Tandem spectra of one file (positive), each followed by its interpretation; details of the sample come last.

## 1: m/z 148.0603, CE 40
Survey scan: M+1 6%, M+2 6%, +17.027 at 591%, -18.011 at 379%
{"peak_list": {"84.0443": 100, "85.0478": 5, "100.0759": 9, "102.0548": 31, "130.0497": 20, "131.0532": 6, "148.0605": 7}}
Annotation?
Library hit: glutamic acid; C5H9NO4; [M+H]+; NC(CCC(=O)O)C(=O)O. Belongs to Organic acids and derivatives / Carboxylic acids and derivatives. Retention time: 10.2 min.
Fragment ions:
84.0443: C4H6NO+ (CH2O2 + H2O lost)
102.0548: C4H8NO2+ (CH2O2 lost)
130.0497: C5H8NO3+ (H2O lost)
148.0605: C5H10NO4+ precursor

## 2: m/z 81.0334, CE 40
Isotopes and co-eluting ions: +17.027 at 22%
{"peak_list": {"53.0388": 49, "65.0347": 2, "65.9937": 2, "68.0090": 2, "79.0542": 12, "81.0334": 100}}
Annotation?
The ion is C5H5O+. Retention time: 10.0 min.
Fragment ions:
53.0388: C4H5+ (CO lost)
81.0334: C5H5O+ precursor

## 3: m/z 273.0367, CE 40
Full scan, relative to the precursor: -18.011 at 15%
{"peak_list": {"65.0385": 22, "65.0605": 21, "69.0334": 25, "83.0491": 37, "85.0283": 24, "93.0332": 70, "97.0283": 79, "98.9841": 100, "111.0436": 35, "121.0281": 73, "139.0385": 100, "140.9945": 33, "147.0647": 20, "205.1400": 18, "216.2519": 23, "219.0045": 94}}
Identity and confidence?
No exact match. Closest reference: Glucose 6-phosphate, O=C(C(O)CO)C(O)C(O)COP(=O)(O)O ([M+H]+ 261.0370), shifted by +12.0000 (+C). That gives C7H13O9P ([M+H]+). The formula is firmer than the structure. Retention time: 10.3 min.
Fragment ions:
65.0385: C5H5+
69.0334: C4H5O+
85.0283: C4H5O2+ (C3H9O7P lost)
93.0332: C6H5O+ (CH9O8P lost)
97.0283: C5H5O2+ (C2H9O7P lost)
98.9841: H4O4P+ (C7H10O5 lost)
111.0436: C6H7O2+ (CH7O7P lost)
121.0281: C7H5O2+ (H9O7P lost)
139.0385: C7H7O3+ (H7O6P lost)
219.0045: C7H8O6P+ (3 H2O lost)

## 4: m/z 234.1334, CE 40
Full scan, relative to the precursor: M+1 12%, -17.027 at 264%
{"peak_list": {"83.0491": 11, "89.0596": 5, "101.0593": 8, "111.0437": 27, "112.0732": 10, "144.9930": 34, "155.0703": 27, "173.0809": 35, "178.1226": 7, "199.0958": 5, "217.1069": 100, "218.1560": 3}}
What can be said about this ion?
The ion is C10H20NO5+. Retention time: 10.7 min.
Fragment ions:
83.0491: C5H7O+ (C5H13NO4 lost)
89.0596: C4H9O2+ (C6H11NO3 lost)
101.0593: C5H9O2+ (C5H11NO3 lost)
111.0437: C6H7O2+ (C4H13NO3 lost)
155.0703: C8H11O3+ (C2H9NO2 lost)
173.0809: C8H13O4+ (C2H7NO lost)
199.0958: C10H15O4+ (H2O + NH3 lost)
217.1069: C10H17O5+ (NH3 lost)

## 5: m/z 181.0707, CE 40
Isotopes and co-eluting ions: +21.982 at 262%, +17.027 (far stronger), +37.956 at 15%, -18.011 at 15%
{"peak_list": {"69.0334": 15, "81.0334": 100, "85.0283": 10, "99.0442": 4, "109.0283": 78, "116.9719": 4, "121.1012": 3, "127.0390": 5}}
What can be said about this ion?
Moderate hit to myo-Inositol, OC1C(O)C(O)C(O)C(O)C1O; C6H12O6 as [M+H]+. The formula is firmer than the structure. Belongs to Organic oxygen compounds > Organooxygen compounds. Retention time: 10.1 min.
Fragment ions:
69.0334: C4H5O+ (C2H8O5 lost)
81.0334: C5H5O+ (CH8O5 lost)
85.0283: C4H5O2+ (C2H8O4 lost)
99.0442: C5H7O2+ (CH6O4 lost)
109.0283: C6H5O2+ (H8O4 lost)
127.0390: C6H7O3+ (3 H2O lost)

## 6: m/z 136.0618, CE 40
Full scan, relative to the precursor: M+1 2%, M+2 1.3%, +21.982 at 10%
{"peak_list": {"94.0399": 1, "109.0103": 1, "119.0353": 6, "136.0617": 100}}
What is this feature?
The ion is C5H6N5+. Possibly formed in the source. Retention time: 9.9 min.
Fragment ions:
94.0399: C4H4N3+ (CH2N2 lost)
119.0353: C5H3N4+ (NH3 lost)
136.0617: C5H6N5+ precursor

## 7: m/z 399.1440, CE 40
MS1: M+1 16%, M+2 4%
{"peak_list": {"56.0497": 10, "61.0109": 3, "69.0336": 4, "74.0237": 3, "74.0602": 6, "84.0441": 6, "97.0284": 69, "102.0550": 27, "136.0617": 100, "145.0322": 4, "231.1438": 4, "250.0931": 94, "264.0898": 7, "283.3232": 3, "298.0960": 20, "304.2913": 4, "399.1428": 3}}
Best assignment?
C15H23N6O5S, seen as [M]+. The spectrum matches S-adenosyl-L-methionine, C[S+](CCC(N)C(=O)O)CC1OC(n2cnc3c(N)ncnc32)C(O)C1O (MSI level 2). Compound class: Nucleosides, nucleotides, and analogues / 5-deoxyribonucleosides. Retention time: 9.9 min.
Fragment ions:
56.0497: C3H6N+
61.0109: C2H5S+
69.0336: C4H5O+
74.0237: C2H4NO2+
74.0602: C3H8NO+
84.0441: C4H6NO+
97.0284: C5H5O2+
102.0550: C4H8NO2+ (*CCC(N)C(=O)O)
136.0617: C5H6N5+ protonated adenine
145.0322: C6H9O2S+
250.0931: C10H12N5O3+ (*CC1OC(n2cnc3c(N)ncnc32)C(O)C1O)
264.0898: C10H18NO5S+ (C5H5N5 lost)
298.0960: C11H16N5O3S+ (C4H7NO2 lost)
399.1428: C15H23N6O5S+ precursor

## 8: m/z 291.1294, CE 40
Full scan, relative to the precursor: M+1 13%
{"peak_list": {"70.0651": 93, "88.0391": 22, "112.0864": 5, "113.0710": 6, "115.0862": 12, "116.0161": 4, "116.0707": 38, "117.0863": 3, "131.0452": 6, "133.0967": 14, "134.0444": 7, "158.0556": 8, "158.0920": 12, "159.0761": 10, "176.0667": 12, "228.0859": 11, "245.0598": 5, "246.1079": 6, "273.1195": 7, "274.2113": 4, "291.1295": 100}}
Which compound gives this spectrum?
[M+H]+ of C10H18N4O6. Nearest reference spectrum Argininosuccinic acid, N=C(NCCCC(N)C(=O)O)NC(CC(=O)O)C(=O)O; the fit is partial, so an isomer is as likely. Class: Organic acids and derivatives > Carboxylic acids and derivatives. Retention time: 10.4 min.
Fragment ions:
70.0651: C4H8N+
88.0391: C3H6NO2+
112.0864: C5H10N3+ (C5H9NO6 lost)
113.0710: C5H9N2O+ (C5H10N2O5 lost)
115.0862: C5H11N2O+ (C5H8N2O5 lost)
116.0707: C5H10NO2+ (C5H9N3O4 lost)
131.0452: C4H7N2O3+ (C6H12N2O3 lost)
133.0967: C5H13N2O2+ (C5H6N2O4 lost)
134.0444: C4H8NO4+ (C6H11N3O2 lost)
158.0556: C5H8N3O3+ (C5H11NO3 lost)
159.0761: C6H11N2O3+ (C4H8N2O3 lost)
176.0667: C5H10N3O4+ (C5H9NO2 lost)
246.1079: C9H16N3O5+ (CH3NO lost)
273.1195: C10H17N4O5+ (H2O lost)
291.1295: C10H19N4O6+ precursor

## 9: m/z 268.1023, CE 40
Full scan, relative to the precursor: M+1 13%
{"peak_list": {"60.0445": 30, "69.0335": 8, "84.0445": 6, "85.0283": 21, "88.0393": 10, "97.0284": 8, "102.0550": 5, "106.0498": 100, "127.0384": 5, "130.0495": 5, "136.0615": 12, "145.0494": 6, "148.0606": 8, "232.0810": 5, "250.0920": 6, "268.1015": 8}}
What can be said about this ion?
The ion is C9H18NO8+. Retention time: 10.2 min.
Fragment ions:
60.0445: C2H6NO+
69.0335: C4H5O+ (C5H13NO7 lost)
84.0445: C4H6NO+ (C5H12O7 lost)
85.0283: C4H5O2+ (C5H13NO6 lost)
88.0393: C3H6NO2+ (C6H12O6 lost)
97.0284: C5H5O2+ (C4H13NO6 lost)
102.0550: C4H8NO2+ (C5H10O6 lost)
106.0498: C3H8NO3+ (C6H10O5 lost)
127.0384: C6H7O3+ (C3H11NO5 lost)
130.0495: C5H8NO3+ (C4H10O5 lost)
145.0494: C6H9O4+ (C3H9NO4 lost)
148.0606: C5H10NO4+ (C4H8O4 lost)
232.0810: C9H14NO6+ (2 H2O lost)
250.0920: C9H16NO7+ (H2O lost)
268.1015: C9H18NO8+ precursor

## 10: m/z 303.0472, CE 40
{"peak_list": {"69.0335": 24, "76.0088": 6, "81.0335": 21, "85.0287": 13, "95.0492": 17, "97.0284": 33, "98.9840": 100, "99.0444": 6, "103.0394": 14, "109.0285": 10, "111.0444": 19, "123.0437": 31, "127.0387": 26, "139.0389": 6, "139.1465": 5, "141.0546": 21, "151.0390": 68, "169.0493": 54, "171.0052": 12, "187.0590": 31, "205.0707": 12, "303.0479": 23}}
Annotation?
Likely formula C8H15O10P ([M+H]+, ion C8H16O10P+). Likely class: Organooxygen compounds. Retention time: 10.3 min.
Ranked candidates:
O=C(O)CC1OC(COP(=O)(O)O)C(O)C(O)C1O as [M+H]+, p=0.10
octulose 8-phosphate, O=C(CO)C(O)C(O)C(O)C(O)C(O)COP(=O)(O)O as [M+H-H2O]+, p=0.07
none of these, p=0.83
Fragment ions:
69.0335: C4H5O+
81.0335: C5H5O+
85.0287: C4H5O2+
95.0492: C6H7O+
97.0284: C5H5O2+
98.9840: H4O4P+
99.0444: C5H7O2+
103.0394: C4H7O3+
109.0285: C6H5O2+ (C2H11O8P lost)
111.0444: C6H7O2+ (C2H9O8P lost)
123.0437: C7H7O2+ (CH9O8P lost)
127.0387: C6H7O3+ (C2H9O7P lost)
139.0389: C7H7O3+ (CH9O7P lost)
141.0546: C7H9O3+ (CH7O7P lost)
151.0390: C8H7O3+ (H9O7P lost)
171.0052: C3H8O6P+ (C5H8O4 lost)
205.0707: C8H13O6+ (H3PO4 lost)
303.0479: C8H16O10P+ precursor

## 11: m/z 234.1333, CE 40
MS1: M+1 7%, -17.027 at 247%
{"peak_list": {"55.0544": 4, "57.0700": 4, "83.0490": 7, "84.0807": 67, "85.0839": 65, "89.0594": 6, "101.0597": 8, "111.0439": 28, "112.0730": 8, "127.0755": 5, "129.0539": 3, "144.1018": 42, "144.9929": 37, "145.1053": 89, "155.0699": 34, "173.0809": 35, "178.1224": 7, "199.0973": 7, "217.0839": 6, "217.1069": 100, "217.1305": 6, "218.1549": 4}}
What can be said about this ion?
The ion is C10H20NO5+. Retention time: 10.3 min.
Ranked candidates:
Lactone G (AA-DEG), O=C1CCCCC(=O)OCCOCCO1 as [M+NH4]+, p=0.11
Hopantenic acid, CC(C)(CO)C(O)C(=O)NCCCC(=O)O as [M+H]+, p=0.06
none of these, p=0.83
Fragment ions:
55.0544: C4H7+ (C6H13NO5 lost)
83.0490: C5H7O+ (C5H13NO4 lost)
84.0807: C5H10N+ (C5H10O5 lost)
89.0594: C4H9O2+ (C6H11NO3 lost)
101.0597: C5H9O2+ (C5H11NO3 lost)
111.0439: C6H7O2+ (C4H13NO3 lost)
127.0755: C7H11O2+ (C3H9NO3 lost)
144.1018: C7H14NO2+ (C3H6O3 lost)
155.0699: C8H11O3+ (C2H9NO2 lost)
173.0809: C8H13O4+ (C2H7NO lost)
217.1069: C10H17O5+ (NH3 lost)

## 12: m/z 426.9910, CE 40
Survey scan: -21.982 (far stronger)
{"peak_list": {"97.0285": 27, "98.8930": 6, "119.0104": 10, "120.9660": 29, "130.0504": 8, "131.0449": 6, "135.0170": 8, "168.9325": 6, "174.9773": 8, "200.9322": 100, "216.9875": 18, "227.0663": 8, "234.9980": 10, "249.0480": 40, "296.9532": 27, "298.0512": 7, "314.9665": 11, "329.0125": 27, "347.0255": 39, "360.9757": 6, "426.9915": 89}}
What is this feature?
Putatively Uridine 5'-diphosphate (C9H14N2O12P2, [M+Na]+): O=c1ccn(C2OC(COP(=O)(O)OP(=O)(O)O)C(O)C2O)c(=O)[nH]1. Belongs to Nucleosides, nucleotides, and analogues / Pyrimidine nucleotides. Retention time: 10.4 min.
Fragment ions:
97.0285: C5H5O2+
119.0104: C5H4NaO2+
135.0170: C4H4N2NaO2+
174.9773: C3H5NaO5P+
216.9875: C5H7NaO6P+
227.0663: C9H11N2O5+ (*CC1OC(n2ccc(=O)[nH]c2=O)C(O)C1O)
234.9980: C5H9NaO7P+ (C4H5N2O5P lost)
296.9532: C5H8NaO9P2+ (C4H6N2O3 lost)
314.9665: C7H9O10P2+ (C2H5N2NaO2 lost)
347.0255: C9H13N2NaO9P+ (HPO3 lost)
426.9915: C9H14N2NaO12P2+ precursor

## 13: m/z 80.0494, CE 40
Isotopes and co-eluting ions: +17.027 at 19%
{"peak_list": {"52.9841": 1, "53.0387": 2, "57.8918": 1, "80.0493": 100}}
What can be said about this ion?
The ion is C5H6N+. Retention time: 10.4 min.
Fragment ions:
53.0387: C4H5+ (HCN lost)
80.0493: C5H6N+ precursor

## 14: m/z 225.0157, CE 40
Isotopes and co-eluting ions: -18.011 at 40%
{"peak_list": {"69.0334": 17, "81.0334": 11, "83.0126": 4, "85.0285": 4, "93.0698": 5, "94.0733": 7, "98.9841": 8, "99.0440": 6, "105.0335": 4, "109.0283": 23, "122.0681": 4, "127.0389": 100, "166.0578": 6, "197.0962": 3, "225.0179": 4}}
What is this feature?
The ion is C6H10O7P+. Retention time: 10.6 min.
Fragment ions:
69.0334: C4H5O+ (C2H5O6P lost)
81.0334: C5H5O+ (CH5O6P lost)
98.9841: H4O4P+ (C6H6O3 lost)
99.0440: C5H7O2+ (CH3O5P lost)
109.0283: C6H5O2+ (H5O5P lost)
127.0389: C6H7O3+ (H3PO4 lost)
225.0179: C6H10O7P+ precursor

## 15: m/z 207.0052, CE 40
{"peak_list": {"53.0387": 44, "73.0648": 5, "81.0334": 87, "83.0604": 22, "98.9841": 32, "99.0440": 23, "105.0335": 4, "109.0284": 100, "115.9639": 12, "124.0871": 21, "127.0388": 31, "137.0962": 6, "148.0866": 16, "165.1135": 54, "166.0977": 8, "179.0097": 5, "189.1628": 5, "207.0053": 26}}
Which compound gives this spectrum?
The ion is C6H8O6P+. Retention time: 10.7 min.
Fragment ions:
53.0387: C4H5+ (C2H3O6P lost)
81.0334: C5H5O+ (CH3O5P lost)
98.9841: H4O4P+ (C6H4O2 lost)
99.0440: C5H7O2+ (CHO4P lost)
109.0284: C6H5O2+ (H3PO4 lost)
127.0388: C6H7O3+ (HPO3 lost)
179.0097: C5H8O5P+ (CO lost)
207.0053: C6H8O6P+ precursor

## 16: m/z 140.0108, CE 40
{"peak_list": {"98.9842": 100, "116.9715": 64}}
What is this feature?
The ion is C2H7NO4P+. Retention time: 10.0 min.
Fragment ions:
98.9842: H4O4P+ (C2H3N lost)

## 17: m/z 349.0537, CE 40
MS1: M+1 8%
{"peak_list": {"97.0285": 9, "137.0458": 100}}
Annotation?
The ion is C10H14N4O8P+. Likely class: Purine nucleotides. Retention time: 10.0 min.
Fragment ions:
97.0285: C5H5O2+
137.0458: C5H5N4O+

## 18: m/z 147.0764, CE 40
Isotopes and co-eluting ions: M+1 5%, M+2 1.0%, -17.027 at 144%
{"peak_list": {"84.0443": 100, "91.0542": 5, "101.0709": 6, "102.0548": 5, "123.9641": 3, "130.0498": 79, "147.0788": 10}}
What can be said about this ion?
Putatively Glutamine (C5H10N2O3, [M+H]+): C(CC(N)C(=O)O)C(N)=O. (Organic acids and derivatives > Carboxylic acids and derivatives). Retention time: 10.4 min.
Fragment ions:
84.0443: C4H6NO+ (CH5NO2 lost)
101.0709: C4H9N2O+ (CH2O2 lost)
102.0548: C4H8NO2+ (CH3NO lost)
130.0498: C5H8NO3+ (NH3 lost)

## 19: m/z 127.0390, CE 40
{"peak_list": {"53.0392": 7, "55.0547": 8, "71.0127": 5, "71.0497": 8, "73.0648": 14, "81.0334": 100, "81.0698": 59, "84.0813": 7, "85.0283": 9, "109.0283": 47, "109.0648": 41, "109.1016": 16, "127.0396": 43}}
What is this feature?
The ion is C6H7O3+. Retention time: 10.1 min.
Fragment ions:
53.0392: C4H5+ (C2H2O3 lost)
55.0547: C4H7+ (C2O3 lost)
71.0127: C3H3O2+ (C3H4O lost)
71.0497: C4H7O+ (C2O2 lost)
81.0334: C5H5O+ (CH2O2 lost)
85.0283: C4H5O2+ (C2H2O lost)
109.0283: C6H5O2+ (H2O lost)
127.0396: C6H7O3+ precursor

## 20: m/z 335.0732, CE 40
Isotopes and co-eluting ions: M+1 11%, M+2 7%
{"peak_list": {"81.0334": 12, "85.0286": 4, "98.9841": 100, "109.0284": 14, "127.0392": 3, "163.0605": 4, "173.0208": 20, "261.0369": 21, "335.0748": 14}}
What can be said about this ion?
Likely formula C9H19O11P ([M+H]+, ion C9H20O11P+). Likely class: Glycerophospholipids. Retention time: 10.0 min.
Ranked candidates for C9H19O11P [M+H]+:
Glycerylphosphoinositol, O=P(O)(OCC(O)CO)OC1C(O)C(O)C(O)C(O)C1O, p=0.39
O=P(O)(OCC(O)CO)OC1OC(CO)C(O)C(O)C1O, p=0.04
O=P(O)(OC(CO)CO)OC1C(O)C(O)C(O)C(O)C1O (in silico), p=0.03
none of these, p=0.54
Fragment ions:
81.0334: C5H5O+
98.9841: H4O4P+
109.0284: C6H5O2+
173.0208: C3H10O6P+ (C6H10O5 lost)
261.0369: C6H14O9P+ (C3H6O2 lost)
335.0748: C9H20O11P+ precursor

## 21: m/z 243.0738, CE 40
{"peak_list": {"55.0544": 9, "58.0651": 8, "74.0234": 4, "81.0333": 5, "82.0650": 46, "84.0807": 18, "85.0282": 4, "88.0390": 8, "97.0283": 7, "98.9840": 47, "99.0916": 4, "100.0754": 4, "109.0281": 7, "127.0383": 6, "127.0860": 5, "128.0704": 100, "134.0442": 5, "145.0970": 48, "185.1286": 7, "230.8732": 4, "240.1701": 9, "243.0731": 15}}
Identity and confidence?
Likely formula C6H15N2O6P ([M+H]+, ion C6H16N2O6P+). Likely class: Carboxylic acids and derivatives. Retention time: 10.6 min.
Ranked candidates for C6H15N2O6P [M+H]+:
5-phosphonooxy-lysine, NCC(CCC(N)C(=O)O)OP(=O)(O)O, p=0.33
none of these, p=0.67
Fragment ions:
55.0544: C4H7+ (C2H9N2O6P lost)
58.0651: C3H8N+ (C3H8NO6P lost)
74.0234: C2H4NO2+ (C4H12NO4P lost)
81.0333: C5H5O+ (CH11N2O5P lost)
82.0650: C5H8N+ (CH8NO6P lost)
84.0807: C5H10N+ (CH6NO6P lost)
88.0390: C3H6NO2+ (C3H10NO4P lost)
97.0283: C5H5O2+ (CH11N2O4P lost)
98.9840: H4O4P+ (C6H12N2O2 lost)
99.0916: C5H11N2+ (CH5O6P lost)
100.0754: C5H10NO+ (CH6NO5P lost)
109.0281: C6H5O2+ (H11N2O4P lost)
127.0383: C6H7O3+ (H9N2O3P lost)
127.0860: C6H11N2O+ (H5O5P lost)
128.0704: C6H10NO2+ (H6NO4P lost)
145.0970: C6H13N2O2+ (H3PO4 lost)
243.0731: C6H16N2O6P+ precursor

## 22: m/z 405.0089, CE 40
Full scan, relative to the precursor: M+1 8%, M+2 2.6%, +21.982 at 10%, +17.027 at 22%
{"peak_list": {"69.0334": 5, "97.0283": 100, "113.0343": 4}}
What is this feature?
Uridine 5'-diphosphate, O=c1ccn(C2OC(COP(=O)(O)OP(=O)(O)O)C(O)C2O)c(=O)[nH]1 or a close isomer (C9H14N2O12P2, [M+H]+). Likely class: Pyrimidine nucleotides. Retention time: 10.5 min.
Fragment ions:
69.0334: C4H5O+
97.0283: C5H5O2+
113.0343: C4H5N2O2+

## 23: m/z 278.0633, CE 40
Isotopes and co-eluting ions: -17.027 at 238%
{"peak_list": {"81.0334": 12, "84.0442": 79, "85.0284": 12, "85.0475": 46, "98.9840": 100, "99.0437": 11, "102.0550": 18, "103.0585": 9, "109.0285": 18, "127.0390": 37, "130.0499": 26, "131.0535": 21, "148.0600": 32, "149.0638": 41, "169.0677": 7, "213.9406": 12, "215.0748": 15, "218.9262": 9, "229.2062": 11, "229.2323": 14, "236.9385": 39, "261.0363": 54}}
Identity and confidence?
The ion is C6H17NO9P+. Retention time: 10.6 min.
Fragment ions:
81.0334: C5H5O+ (CH12NO8P lost)
85.0284: C4H5O2+ (C2H12NO7P lost)
98.9840: H4O4P+ (C6H13NO5 lost)
99.0437: C5H7O2+ (CH10NO7P lost)
109.0285: C6H5O2+ (H12NO7P lost)
127.0390: C6H7O3+ (H10NO6P lost)
261.0363: C6H14O9P+ (NH3 lost)

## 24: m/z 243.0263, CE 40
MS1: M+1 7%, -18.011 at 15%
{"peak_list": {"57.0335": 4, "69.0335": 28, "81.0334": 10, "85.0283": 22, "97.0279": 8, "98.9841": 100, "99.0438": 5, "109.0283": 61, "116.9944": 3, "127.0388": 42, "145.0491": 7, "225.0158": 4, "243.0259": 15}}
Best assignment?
The ion is C6H12O8P+. Likely class: Organooxygen compounds. Retention time: 10.3 min.
Fragment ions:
57.0335: C3H5O+ (C3H7O7P lost)
69.0335: C4H5O+ (C2H7O7P lost)
81.0334: C5H5O+ (CH7O7P lost)
85.0283: C4H5O2+ (C2H7O6P lost)
97.0279: C5H5O2+ (CH7O6P lost)
98.9841: H4O4P+ (C6H8O4 lost)
99.0438: C5H7O2+ (CH5O6P lost)
109.0283: C6H5O2+ (H7O6P lost)
127.0388: C6H7O3+ (H5O5P lost)
145.0491: C6H9O4+ (H3PO4 lost)
243.0259: C6H12O8P+ precursor

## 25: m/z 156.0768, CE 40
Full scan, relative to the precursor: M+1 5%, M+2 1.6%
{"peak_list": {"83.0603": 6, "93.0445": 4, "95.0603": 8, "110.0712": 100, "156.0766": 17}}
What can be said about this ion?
histidine, C6H9N3O2, [M+H]+, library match (level 2). SMILES NC(Cc1cnc[nH]1)C(=O)O. (Organic acids and derivatives / Carboxylic acids and derivatives). Retention time: 10.3 min.
Fragment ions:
83.0603: C4H7N2+ (*Cc1cnc[nH]1)
93.0445: C5H5N2+ (CH5NO2 lost)
95.0603: C5H7N2+ (CH3NO2 lost)
110.0712: C5H8N3+ histidine immonium
156.0766: C6H10N3O2+ precursor

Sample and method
Acquired on: Thermo Q Exactive HF-X Orbitrap
Study design: Untargeted metabolomics of mouse cortex and hippocampus compares normal daily sleep, rebound sleep after gentle sleep deprivation, and sickness sleep after LPS injection. All samples were collected at the same time of day to remove circadian effects.
Method: data-dependent MS/MS, positive mode
Run type: pooled QC
Sample: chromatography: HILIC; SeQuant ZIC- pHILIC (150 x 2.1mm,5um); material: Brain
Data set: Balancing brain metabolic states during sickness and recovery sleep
